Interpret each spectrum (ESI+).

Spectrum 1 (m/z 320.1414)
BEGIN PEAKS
* 81.0701 = 47 C6H9+
* 95.0857 = 64 C7H11+
* 109.1014 = 54 C8H13+
* 121.1016 = 52 C9H13+
* 139.0313 = 249 C8H8Cl+
* 154.1228 = 225 C9H16NO+
* 165.0914 = 78 C10H13O2+
* 167.0260 = 192 C9H8ClO+
* 302.1309 = 96 C18H21ClNO+ (H2O lost)
* 320.1414 = 999 C18H23ClNO2+ (precursor)
END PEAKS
C18H23ClNO2+; most likely C18H22ClNO2 as [M+H]+. No structure assigned. (p = 0.93). tR 5.3 min.
Ranked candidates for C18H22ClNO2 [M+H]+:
  CC(C(=O)c1ccc(Cl)cc1)N1CC2(CCCCC2)CC1=O (in silico) 10%
  something else 90%

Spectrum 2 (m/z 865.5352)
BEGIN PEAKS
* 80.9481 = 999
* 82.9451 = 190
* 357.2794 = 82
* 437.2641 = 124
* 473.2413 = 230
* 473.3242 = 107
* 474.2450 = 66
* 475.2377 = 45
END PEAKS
Unassigned. tR 5.0 min.

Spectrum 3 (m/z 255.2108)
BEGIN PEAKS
* 81.0701 = 99 C6H9+
* 89.0598 = 101
* 109.1014 = 151 C8H13+
* 119.0858 = 90 C9H11+
* 131.0859 = 148 C10H11+
* 145.1014 = 221 C11H13+
* 147.1172 = 102 C11H15+
* 159.1171 = 280 C12H15+ (C7H12 lost)
* 173.1329 = 175 C13H17+ (C6H10 lost)
* 255.2109 = 999 C19H27+ (precursor)
END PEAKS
Ion formula C19H27+; adduct and structure open. Likely class: Steroids and steroid derivatives. (p = 1.00). tR 4.9 min.
Ranked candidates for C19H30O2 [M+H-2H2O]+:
  androst-5-en-3beta,17beta-diol, CC12CCC(O)CC1=CCC1C2CCC2(C)C(O)CCC12 25%
  CC12CCCCC1=CC(O)C1C2CCC2(C)C(O)CCC12 4%
  CC12CCCC1C1C(O)CC3=CC(O)CCC3(C)C1CC2 (in silico) 3%
  something else 68%

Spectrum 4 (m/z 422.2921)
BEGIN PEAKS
* 95.0856 = 148 C7H11+
* 109.1014 = 112 C8H13+
* 149.0964 = 241 C10H13O+
* 165.0913 = 999 C10H13O2+
* 175.1123 = 107 C12H15O+
* 177.0914 = 108 C11H13O2+
* 191.1072 = 106 C12H15O2+
* 203.1073 = 215 C13H15O2+
* 205.1226 = 229 C13H17O2+
* 387.2536 = 350 C24H35O4+ (H2O + NH3 lost)
END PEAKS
C24H40NO5+; most likely C24H36O5 as [M+NH4]+. No structure assigned. (p = 0.96). tR 5.3 min.

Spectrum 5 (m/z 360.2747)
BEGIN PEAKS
* 81.0701 = 207 C6H9+
* 86.0966 = 322
* 109.1014 = 209 C8H13+
* 121.1015 = 172 C9H13+
* 275.2008 = 738 C18H27O2+ (CH11NO3 lost)
* 276.2041 = 175
* 293.2115 = 999 C18H29O3+ (CH9NO2 lost)
* 294.2151 = 271
* 316.1911 = 288
* 325.2377 = 354 C19H33O4+ (H2O + NH3 lost)
END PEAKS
Ion formula C19H38NO5+; adduct and structure open. (p = 1.00). tR 5.2 min.

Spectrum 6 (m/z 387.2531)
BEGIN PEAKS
* 137.0601 = 121 C8H9O2+
* 149.0967 = 99 C10H13O+
* 165.0913 = 999 C10H13O2+
* 166.0945 = 134
* 175.1123 = 102 C12H15O+
* 177.0915 = 84 C11H13O2+
* 203.1072 = 380 C13H15O2+
* 205.1227 = 243 C13H17O2+
* 231.1383 = 98 C15H19O2+
* 387.2532 = 173 C24H35O4+ (precursor)
END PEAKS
Ion formula C24H35O4+; adduct and structure open. (p = 1.00) May be an in-source fragment of scan 4. tR 5.3 min.

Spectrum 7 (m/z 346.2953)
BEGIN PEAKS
* 67.0546 = 533 C5H7+
* 81.0701 = 925 C6H9+
* 95.0856 = 971 C7H11+
* 109.1014 = 651 C8H13+
* 123.1171 = 376 C9H15+
* 135.1173 = 297 C10H15+
* 165.0913 = 368 C10H13O2+
* 261.2215 = 480 C18H29O+ (CH11NO3 lost)
* 279.2323 = 999 C18H31O2+ (CH9NO2 lost)
* 280.2358 = 336
END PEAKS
C19H40NO4+; most likely C19H36O4 as [M+NH4]+. No structure assigned. (p = 0.92). tR 5.3 min.

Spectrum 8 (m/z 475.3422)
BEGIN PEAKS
* 81.0701 = 123 C6H9+
* 95.0856 = 110 C7H11+
* 109.1014 = 107 C8H13+
* 121.1015 = 90 C9H13+
* 149.0965 = 117 C10H13O+
* 165.0912 = 999 C10H13O2+
* 166.0946 = 81
* 191.1071 = 109 C12H15O2+
* 203.1072 = 101 C13H15O2+
* 205.1228 = 178 C13H17O2+
END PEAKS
Ion formula C29H47O5+; adduct and structure open. Likely class: Prenol lipids. (p = 0.99). tR 5.4 min.

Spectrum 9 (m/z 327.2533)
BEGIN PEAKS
* 71.0859 = 349 C5H11+
* 81.0701 = 327 C6H9+
* 93.0700 = 331 C7H9+
* 95.0857 = 356 C7H11+
* 107.0857 = 304 C8H11+
* 141.1279 = 446 C9H17O+
* 150.0374 = 606
* 178.0323 = 442
* 277.2163 = 583 C18H29O2+ (CH6O2 lost)
* 295.2271 = 999 C18H31O3+ (CH4O lost)
END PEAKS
C19H35O4+; most likely C19H34O4 as [M+H]+. No structure assigned. Likely class: Fatty Acyls. (p = 0.95). tR 4.9 min.
Ranked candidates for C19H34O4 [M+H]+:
  CCCCCC(=O)CCCC(=O)CCCCCCCC(=O)OC (in silico) 12%
  something else 88%

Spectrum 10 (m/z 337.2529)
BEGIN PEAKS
* 81.0701 = 112 C6H9+
* 95.0857 = 217 C7H11+
* 107.0858 = 128 C8H11+
* 109.1015 = 142 C8H13+
* 189.1277 = 129 C13H17O+
* 209.1332 = 138 C16H17+
* 227.1436 = 157 C16H19O+
* 255.1745 = 109 C18H23O+ (C6H10 lost)
* 319.2425 = 284 C24H31+ (H2O lost)
* 337.2532 = 999 C24H33O+ (precursor)
END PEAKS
Best ion formula, uncertain: C24H33O+. Possibly formed in the source. (p = 0.62). tR 4.7 min.

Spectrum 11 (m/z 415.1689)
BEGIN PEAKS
* 119.0859 = 311 C9H11+
* 135.0808 = 60 C9H11O+
* 137.0603 = 71 C8H9O2+
* 149.0963 = 104 C10H13O+
* 150.0374 = 70 C8H8NS+
* 165.0912 = 140 C10H13O2+
* 178.0325 = 999 C9H8NOS+
* 179.0361 = 89
* 310.0898 = 63 C18H16NO2S+
* 415.1687 = 83 C22H27N2O4S+ (precursor)
END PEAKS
[M+H]+ of C22H26N2O4S: Diltiazem, COc1ccc(C2Sc3ccccc3N(CCN(C)C)C(=O)C2OC(C)=O)cc1, or an isomer much like it. (p = 0.94). tR 5.2 min.
Ranked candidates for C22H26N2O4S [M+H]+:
  Diltiazem, COc1ccc(C2Sc3ccccc3N(CCN(C)C)C(=O)C2OC(C)=O)cc1 48%
  something else 52%

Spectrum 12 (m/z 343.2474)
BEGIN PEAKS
* 67.0546 = 234 C5H7+
* 81.0701 = 494 C6H9+
* 95.0856 = 468 C7H11+
* 107.0857 = 403 C8H11+
* 109.1015 = 287 C8H13+
* 121.1015 = 999 C9H13+
* 133.1016 = 330 C10H13+
* 135.1172 = 279 C10H15+
* 275.2004 = 551 C18H27O2+ (CH8O3 lost)
* 293.2114 = 983 C18H29O3+ (CH6O2 lost)
END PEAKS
C19H35O5+; most likely C19H34O5 as [M+H]+. No structure assigned. (p = 0.88). tR 5.1 min.
Ranked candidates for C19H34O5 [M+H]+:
  13-Hydroxy-9-methoxy-10-oxo-11-octadecenoic acid, CCCCCC(O)C=CC(=O)C(CCCCCCCC(=O)O)OC 9%
  something else 91%

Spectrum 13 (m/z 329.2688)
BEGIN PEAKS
* 67.0546 = 432 C5H7+
* 72.0811 = 376
* 81.0701 = 959 C6H9+
* 95.0856 = 885 C7H11+
* 109.1014 = 547 C8H13+
* 121.1015 = 346 C9H13+
* 123.1171 = 321 C9H15+
* 135.0444 = 690
* 261.2216 = 410 C18H29O+ (CH8O3 lost)
* 279.2322 = 999 C18H31O2+ (CH6O2 lost)
END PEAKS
Ion formula C19H37O4+; adduct and structure open. (p = 0.99). tR 5.3 min.

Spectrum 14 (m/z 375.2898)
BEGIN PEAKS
* 72.0812 = 65
* 123.0444 = 132 C7H7O2+
* 135.0443 = 60 C8H7O2+
* 149.0964 = 999 C10H13O+
* 150.0997 = 96
* 189.1278 = 135 C13H17O+
* 330.2063 = 81
* 357.2791 = 51 C24H37O2+ (H2O lost)
END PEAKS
Ion formula C24H39O3+; adduct and structure open. (p = 1.00). tR 5.3 min.

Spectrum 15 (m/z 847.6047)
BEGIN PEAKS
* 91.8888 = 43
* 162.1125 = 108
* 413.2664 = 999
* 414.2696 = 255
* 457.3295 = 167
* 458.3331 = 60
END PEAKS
Unassigned. tR 4.7 min.

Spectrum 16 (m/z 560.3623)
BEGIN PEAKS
* 81.0701 = 46 C6H9+
* 95.0857 = 41 C7H11+
* 109.1013 = 47 C8H13+
* 165.0913 = 999 C10H13O2+
* 166.0945 = 116
* 205.1227 = 41 C13H17O2+
* 245.0481 = 199 C10H13O5S+
END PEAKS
C29H54NO7S+; most likely C29H50O7S as [M+NH4]+. No structure assigned. (p = 0.95). tR 5.2 min.

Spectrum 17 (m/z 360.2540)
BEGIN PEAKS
* 81.0701 = 115 C6H9+
* 86.0966 = 872 C5H12N+
* 112.0758 = 138 C6H10NO+
* 123.0444 = 155 C7H7O2+
* 135.0445 = 419 C8H7O2+
* 137.0603 = 167 C8H9O2+
* 165.0913 = 172 C10H13O2+
* 316.1912 = 999 C19H26NO3+ (C3H8 lost)
* 319.2272 = 226 C20H31O3+ (C2H3N lost)
* 360.2532 = 702 C22H34NO3+ (precursor)
END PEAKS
Best ion formula, uncertain: C22H34NO3+. (p = 0.80). tR 5.1 min.

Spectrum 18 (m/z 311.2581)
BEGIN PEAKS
* 67.0546 = 480 C5H7+
* 69.0703 = 318 C5H9+
* 81.0701 = 860 C6H9+
* 83.0857 = 276 C6H11+
* 95.0856 = 999 C7H11+
* 98.9843 = 519
* 109.1014 = 596 C8H13+
* 121.1015 = 302 C9H13+
* 123.1171 = 247 C9H15+
* 279.2323 = 247 C18H31O2+ (CH4O lost)
END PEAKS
Ion formula C19H35O3+; adduct and structure open. Likely class: Fatty Acyls. (p = 1.00). tR 5.3 min.

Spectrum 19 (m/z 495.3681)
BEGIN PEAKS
* 69.0703 = 80 C5H9+
* 81.0701 = 205 C6H9+
* 95.0856 = 138 C7H11+
* 99.0806 = 116 C6H11O+
* 109.1014 = 135 C8H13+
* 149.0963 = 82 C10H13O+
* 165.0913 = 999 C10H13O2+
* 166.0947 = 99
* 191.1071 = 249 C12H15O2+
* 205.1228 = 183 C13H17O2+
END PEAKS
C29H51O6+; most likely C29H50O6 as [M+H]+. No structure assigned. (p = 0.90). tR 4.9 min.

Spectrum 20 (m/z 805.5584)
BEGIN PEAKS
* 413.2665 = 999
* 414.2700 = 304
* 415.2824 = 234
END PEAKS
No annotation. tR 5.0 min.

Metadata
Sample origin: Homo sapiens
Acquired on: Q Exactive
Preparation in this study: Fecal samples analysed by untargeted LC-MS on a Q Exactive.
Material: feces
Clinical group: inflammatory bowel disease
Project: IBD Stool Samples Metabolomics
Keywords: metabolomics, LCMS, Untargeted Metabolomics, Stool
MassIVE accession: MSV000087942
